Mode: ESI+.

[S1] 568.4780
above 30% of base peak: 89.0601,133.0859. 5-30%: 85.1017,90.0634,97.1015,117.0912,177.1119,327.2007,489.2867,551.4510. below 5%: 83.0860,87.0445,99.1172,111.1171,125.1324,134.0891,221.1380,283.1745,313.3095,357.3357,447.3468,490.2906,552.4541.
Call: Composition C30H66NO8+; not identified further. Class: Organooxygen compounds. RT 361 s.
Peak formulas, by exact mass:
- 83.0860: C6H11+
- 85.1017: C6H13+
- 87.0445: C4H7O2+
- 97.1015: C7H13+
- 117.0912: C6H13O2+
- 327.2007: C14H31O8+
- 551.4510: C30H63O8+ (loss of NH3)

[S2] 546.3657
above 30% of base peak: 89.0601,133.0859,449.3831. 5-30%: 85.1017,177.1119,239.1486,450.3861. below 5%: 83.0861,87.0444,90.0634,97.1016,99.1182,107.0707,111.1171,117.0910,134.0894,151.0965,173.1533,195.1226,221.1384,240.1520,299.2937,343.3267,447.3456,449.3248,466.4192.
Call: C25H56NO9S+; most likely C25H52O9S as [M+NH4]+. No structure assigned. Class: Organic sulfuric acids and derivatives. RT 384 s.
Structure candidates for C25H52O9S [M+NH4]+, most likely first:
- CCCCCCCCCCCCCCCOCCOCCOCCOCCOCCOS(=O)(=O)O, p=47%
- something else, p=53%
Peak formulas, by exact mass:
- 85.1017: C6H13+
- 87.0444: C4H7O2+
- 89.0601: C4H9O2+
- 97.1016: C7H13+
- 117.0910: C6H13O2+
- 133.0859: C6H13O3+
- 177.1119: C8H17O4+
- 239.1486: C10H23O6+
- 299.2937: C19H39O2+
- 449.3831: C25H53O6+ (loss of H3NO3S)

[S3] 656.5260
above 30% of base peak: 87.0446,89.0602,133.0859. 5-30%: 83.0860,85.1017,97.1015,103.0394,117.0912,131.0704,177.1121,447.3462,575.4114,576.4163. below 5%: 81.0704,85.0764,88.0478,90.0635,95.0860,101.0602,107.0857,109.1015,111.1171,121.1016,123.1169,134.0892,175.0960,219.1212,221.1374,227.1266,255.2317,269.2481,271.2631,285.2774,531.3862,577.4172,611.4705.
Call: C34H74NO10+; most likely C34H70O10 as [M+NH4]+. No structure assigned. Class: Organooxygen compounds. RT 347 s.
Structure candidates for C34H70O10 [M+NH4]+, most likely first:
- CCCCCCCCCCCCCCCCOCCOCCOCCOCCOCCOCCOCCOCCOCCO, p=46%
- something else, p=54%
Peak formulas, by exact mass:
- 81.0704: C6H9+
- 83.0860: C6H11+
- 85.1017: C6H13+
- 87.0446: C4H7O2+
- 95.0860: C7H11+
- 97.1015: C7H13+
- 103.0394: C4H7O3+
- 109.1015: C8H13+
- 111.1171: C8H15+
- 117.0912: C6H13O2+
- 131.0704: C6H11O3+
- 255.2317: C16H31O2+
- 269.2481: C17H33O2+

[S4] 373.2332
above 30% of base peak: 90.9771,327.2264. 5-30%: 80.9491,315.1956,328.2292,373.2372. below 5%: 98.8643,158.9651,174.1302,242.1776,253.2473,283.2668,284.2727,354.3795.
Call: No confident match or formula. RT 464 s.

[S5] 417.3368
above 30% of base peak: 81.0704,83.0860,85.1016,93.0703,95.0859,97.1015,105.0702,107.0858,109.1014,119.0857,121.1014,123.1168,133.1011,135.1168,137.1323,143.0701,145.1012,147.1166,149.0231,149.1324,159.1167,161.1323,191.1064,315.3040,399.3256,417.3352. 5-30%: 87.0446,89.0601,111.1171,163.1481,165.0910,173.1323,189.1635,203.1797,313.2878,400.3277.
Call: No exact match. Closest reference: 24(S)-hydroxycholesterol, CC(C)C(O)CCC(C)C1CCC2C3CC=C4CC(O)CCC4(C)C3CCC12C ([M+H-H2O]+ 385.3465), shifted by +31.9898 (+O2). 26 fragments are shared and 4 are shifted. Ion formula C27H45O3+. The link is tentative. RT 349 s.
Peak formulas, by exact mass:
- 81.0704: C6H9+
- 83.0860: C6H11+
- 87.0446: C4H7O2+
- 93.0703: C7H9+
- 95.0859: C7H11+
- 97.1015: C7H13+
- 105.0702: C8H9+
- 107.0858: C8H11+
- 109.1014: C8H13+
- 111.1171: C8H15+
- 119.0857: C9H11+
- 121.1014: C9H13+
- 123.1168: C9H15+
- 133.1011: C10H13+
- 135.1168: C10H15+
- 137.1323: C10H17+
- 145.1012: C11H13+
- 147.1166: C11H15+
- 149.1324: C11H17+
- 159.1167: C12H15+
- 161.1323: C12H17+
- 163.1481: C12H19+
- 165.0910: C10H13O2+
- 173.1323: C13H17+
- 189.1635: C14H21+
- 191.1064: C12H15O2+
- 203.1797: C15H23+
- 399.3256: C27H43O2+ (loss of H2O)
- 417.3352: C27H45O3+ (precursor)

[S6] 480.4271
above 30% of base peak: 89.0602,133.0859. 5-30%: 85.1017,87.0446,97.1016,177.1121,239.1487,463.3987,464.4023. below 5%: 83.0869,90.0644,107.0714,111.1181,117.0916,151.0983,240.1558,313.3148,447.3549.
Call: C26H58NO6+; most likely C26H54O6 as [M+NH4]+. No structure assigned. Class: Organooxygen compounds. RT 396 s.
Structure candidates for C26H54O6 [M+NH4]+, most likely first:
- 2-[2-[2-[2-(2-hexadecoxyethoxy)ethoxy]ethoxy]ethoxy]ethanol, CCCCCCCCCCCCCCCCOCCOCCOCCOCCOCCO, p=48%
- something else, p=52%
Peak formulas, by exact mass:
- 85.1017: C6H13+
- 87.0446: C4H7O2+
- 97.1016: C7H13+
- 239.1487: C10H23O6+
- 463.3987: C26H55O6+ (loss of NH3)

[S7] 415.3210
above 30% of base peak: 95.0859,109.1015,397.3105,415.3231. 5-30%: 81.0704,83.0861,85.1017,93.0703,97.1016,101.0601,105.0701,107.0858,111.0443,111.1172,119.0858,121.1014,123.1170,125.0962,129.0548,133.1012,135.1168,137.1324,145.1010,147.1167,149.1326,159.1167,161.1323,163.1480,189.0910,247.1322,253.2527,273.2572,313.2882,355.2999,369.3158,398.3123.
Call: Composition C27H43O3+; not identified further. RT 340 s.
Peak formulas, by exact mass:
- 81.0704: C6H9+
- 83.0861: C6H11+
- 85.1017: C6H13+
- 93.0703: C7H9+
- 95.0859: C7H11+
- 97.1016: C7H13+
- 101.0601: C5H9O2+
- 105.0701: C8H9+
- 107.0858: C8H11+
- 109.1015: C8H13+
- 111.0443: C6H7O2+
- 111.1172: C8H15+
- 119.0858: C9H11+
- 121.1014: C9H13+
- 123.1170: C9H15+
- 129.0548: C6H9O3+
- 133.1012: C10H13+
- 135.1168: C10H15+
- 137.1324: C10H17+
- 145.1010: C11H13+
- 147.1167: C11H15+
- 149.1326: C11H17+
- 159.1167: C12H15+
- 161.1323: C12H17+
- 163.1480: C12H19+
- 189.0910: C12H13O2+
- 247.1322: C15H19O3+ (loss of C12H24)
- 253.2527: C17H33O+ (loss of C10H10O2)
- 273.2572: C20H33+ (loss of C7H10O3)
- 313.2882: C23H37+ (loss of C4H6O3)
- 355.2999: C25H39O+ (loss of C2H4O2)
- 369.3158: C26H41O+ (loss of CH2O2)
- 397.3105: C27H41O2+ (loss of H2O)
- 415.3231: C27H43O3+ (precursor)

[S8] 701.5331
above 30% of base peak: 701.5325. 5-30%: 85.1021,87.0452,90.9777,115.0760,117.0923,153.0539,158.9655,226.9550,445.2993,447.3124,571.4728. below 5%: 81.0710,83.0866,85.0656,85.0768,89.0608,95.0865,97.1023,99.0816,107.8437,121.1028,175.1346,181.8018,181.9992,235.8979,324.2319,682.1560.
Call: Unassigned. RT 458 s.

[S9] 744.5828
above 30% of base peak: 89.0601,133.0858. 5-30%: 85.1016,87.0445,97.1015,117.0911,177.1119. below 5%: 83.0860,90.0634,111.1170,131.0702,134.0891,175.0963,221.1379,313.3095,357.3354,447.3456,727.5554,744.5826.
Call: C38H82NO12+; most likely C38H78O12 as [M+NH4]+. No structure assigned. Class: Organooxygen compounds. RT 358 s.
Structure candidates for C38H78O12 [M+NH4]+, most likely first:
- CCCCCCCCCCCCCCCCOCCOCCOCCOCCOCCOCCOCCOCCOCCOCCOCCO, p=44%
- something else, p=56%
Peak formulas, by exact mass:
- 83.0860: C6H11+
- 85.1016: C6H13+
- 87.0445: C4H7O2+
- 89.0601: C4H9O2+
- 97.1015: C7H13+
- 117.0911: C6H13O2+
- 133.0858: C6H13O3+
- 177.1119: C8H17O4+
- 313.3095: C20H41O2+
- 744.5826: C38H82NO12+ (precursor)

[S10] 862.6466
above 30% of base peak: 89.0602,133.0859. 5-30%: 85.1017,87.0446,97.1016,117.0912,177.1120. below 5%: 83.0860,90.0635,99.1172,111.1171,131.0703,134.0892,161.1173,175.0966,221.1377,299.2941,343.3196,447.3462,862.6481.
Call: C43H92NO15+; most likely C43H88O15 as [M+NH4]+. No structure assigned. Class: Organooxygen compounds. RT 350 s.
Structure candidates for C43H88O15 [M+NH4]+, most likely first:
- CCCCCCCCCCCCCCCOCCOCCOCCOCCOCCOCCOCCOCCOCCOCCOCCOCCOCCOCCO, p=30%
- something else, p=70%
Peak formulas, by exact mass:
- 83.0860: C6H11+
- 85.1017: C6H13+
- 87.0446: C4H7O2+
- 89.0602: C4H9O2+
- 97.1016: C7H13+
- 117.0912: C6H13O2+
- 131.0703: C6H11O3+
- 133.0859: C6H13O3+
- 177.1120: C8H17O4+
- 299.2941: C19H39O2+
- 447.3462: C28H47O4+
- 862.6481: C43H92NO15+ (precursor)

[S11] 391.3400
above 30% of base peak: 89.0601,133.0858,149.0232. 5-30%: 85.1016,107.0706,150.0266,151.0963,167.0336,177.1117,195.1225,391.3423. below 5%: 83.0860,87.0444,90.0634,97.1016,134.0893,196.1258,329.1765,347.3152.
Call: Composition C22H47O5+; not identified further. May be an in-source fragment. RT 357 s.
Peak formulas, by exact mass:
- 85.1016: C6H13+
- 97.1016: C7H13+
- 107.0706: C4H11O3+
- 151.0963: C6H15O4+
- 195.1225: C8H19O5+ (loss of C14H28)
- 391.3423: C22H47O5+ (precursor)

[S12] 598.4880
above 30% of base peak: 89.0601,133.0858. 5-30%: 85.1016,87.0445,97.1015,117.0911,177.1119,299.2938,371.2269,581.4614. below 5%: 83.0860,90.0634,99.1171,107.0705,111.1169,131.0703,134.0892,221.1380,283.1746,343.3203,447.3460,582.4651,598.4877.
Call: Composition C31H68NO9+; not identified further. RT 381 s.
Peak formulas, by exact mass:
- 83.0860: C6H11+
- 85.1016: C6H13+
- 87.0445: C4H7O2+
- 97.1015: C7H13+
- 117.0911: C6H13O2+
- 299.2938: C19H39O2+
- 371.2269: C16H35O9+
- 581.4614: C31H65O9+ (loss of NH3)
- 598.4877: C31H68NO9+ (precursor)

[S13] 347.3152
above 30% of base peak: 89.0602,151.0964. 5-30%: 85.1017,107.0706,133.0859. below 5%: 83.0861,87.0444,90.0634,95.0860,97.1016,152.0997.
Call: Composition C20H43O4+; not identified further. Class: Organooxygen compounds. RT 348 s.
Peak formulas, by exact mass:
- 85.1017: C6H13+
- 107.0706: C4H11O3+
- 151.0964: C6H15O4+ (loss of C14H28)

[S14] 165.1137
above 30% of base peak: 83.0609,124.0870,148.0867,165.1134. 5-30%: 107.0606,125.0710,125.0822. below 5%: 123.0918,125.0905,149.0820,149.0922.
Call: Composition C8H13N4+; not identified further. RT 466 s.
Peak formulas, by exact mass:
- 83.0609: C4H7N2+ (loss of C4H6N2)
- 107.0606: C6H7N2+ (loss of C2H6N2)
- 124.0870: C6H10N3+ (loss of C2H3N)
- 125.0822: C5H9N4+ (loss of C3H4)
- 148.0867: C8H10N3+ (loss of NH3)
- 165.1134: C8H13N4+ (precursor)

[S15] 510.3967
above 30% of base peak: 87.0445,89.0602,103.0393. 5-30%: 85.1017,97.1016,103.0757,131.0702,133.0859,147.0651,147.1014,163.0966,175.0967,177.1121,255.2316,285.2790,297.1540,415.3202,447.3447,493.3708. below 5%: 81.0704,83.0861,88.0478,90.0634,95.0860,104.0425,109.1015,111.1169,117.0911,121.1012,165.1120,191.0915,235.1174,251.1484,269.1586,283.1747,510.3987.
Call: C26H56NO8+; most likely C26H52O8 as [M+NH4]+. No structure assigned. RT 344 s.
Structure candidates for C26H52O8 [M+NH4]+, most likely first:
- CCCCCCCCCCCCCCOCCOCCOCCOCCOCCOCC(=O)O, p=13%
- something else, p=87%
Peak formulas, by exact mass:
- 81.0704: C6H9+
- 83.0861: C6H11+
- 85.1017: C6H13+
- 87.0445: C4H7O2+
- 89.0602: C4H9O2+
- 95.0860: C7H11+
- 97.1016: C7H13+
- 103.0393: C4H7O3+
- 103.0757: C5H11O2+
- 117.0911: C6H13O2+
- 131.0702: C6H11O3+
- 133.0859: C6H13O3+
- 147.0651: C6H11O4+
- 147.1014: C7H15O3+
- 163.0966: C7H15O4+
- 165.1120: C7H17O4+
- 175.0967: C8H15O4+
- 177.1121: C8H17O4+
- 191.0915: C8H15O5+
- 251.1484: C11H23O6+
- 255.2316: C16H31O2+
- 283.1747: C12H27O7+
- 285.2790: C18H37O2+
- 297.1540: C12H25O8+
- 510.3987: C26H56NO8+ (precursor)

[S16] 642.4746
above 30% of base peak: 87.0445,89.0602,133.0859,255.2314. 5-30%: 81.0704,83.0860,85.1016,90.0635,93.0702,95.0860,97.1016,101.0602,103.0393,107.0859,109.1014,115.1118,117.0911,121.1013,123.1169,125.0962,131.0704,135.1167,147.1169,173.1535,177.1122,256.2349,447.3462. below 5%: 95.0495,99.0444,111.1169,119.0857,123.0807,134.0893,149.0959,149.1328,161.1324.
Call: C32H68NO11+; most likely C32H64O11 as [M+NH4]+. No structure assigned. RT 339 s.
Structure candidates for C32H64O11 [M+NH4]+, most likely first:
- CCCCCCCCCCCCOCCOCCOCCOCCOCCOCCOCCOCCOCCOC(C)=O, p=13%
- CCCCCCCCCCCCOCCOCCOCCOCCOCCOCCOCCOCCOCCC(=O)OC, p=12%
- something else, p=75%
Peak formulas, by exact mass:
- 81.0704: C6H9+
- 83.0860: C6H11+
- 85.1016: C6H13+
- 87.0445: C4H7O2+
- 89.0602: C4H9O2+
- 93.0702: C7H9+
- 95.0495: C6H7O+
- 95.0860: C7H11+
- 97.1016: C7H13+
- 99.0444: C5H7O2+
- 101.0602: C5H9O2+
- 103.0393: C4H7O3+
- 107.0859: C8H11+
- 109.1014: C8H13+
- 111.1169: C8H15+
- 115.1118: C7H15O+
- 117.0911: C6H13O2+
- 119.0857: C9H11+
- 121.1013: C9H13+
- 123.1169: C9H15+
- 131.0704: C6H11O3+
- 133.0859: C6H13O3+
- 135.1167: C10H15+
- 147.1169: C11H15+
- 149.0959: C10H13O+
- 149.1328: C11H17+
- 161.1324: C12H17+
- 173.1535: C10H21O2+
- 177.1122: C8H17O4+
- 255.2314: C16H31O2+

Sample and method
Listed for the study as a whole: Homo sapiens, environmental samples
Acquired on: Orbitrap (Q-Exactive)
Preparation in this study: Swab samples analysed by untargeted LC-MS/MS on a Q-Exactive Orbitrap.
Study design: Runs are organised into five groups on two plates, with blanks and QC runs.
Material: swab
Accession: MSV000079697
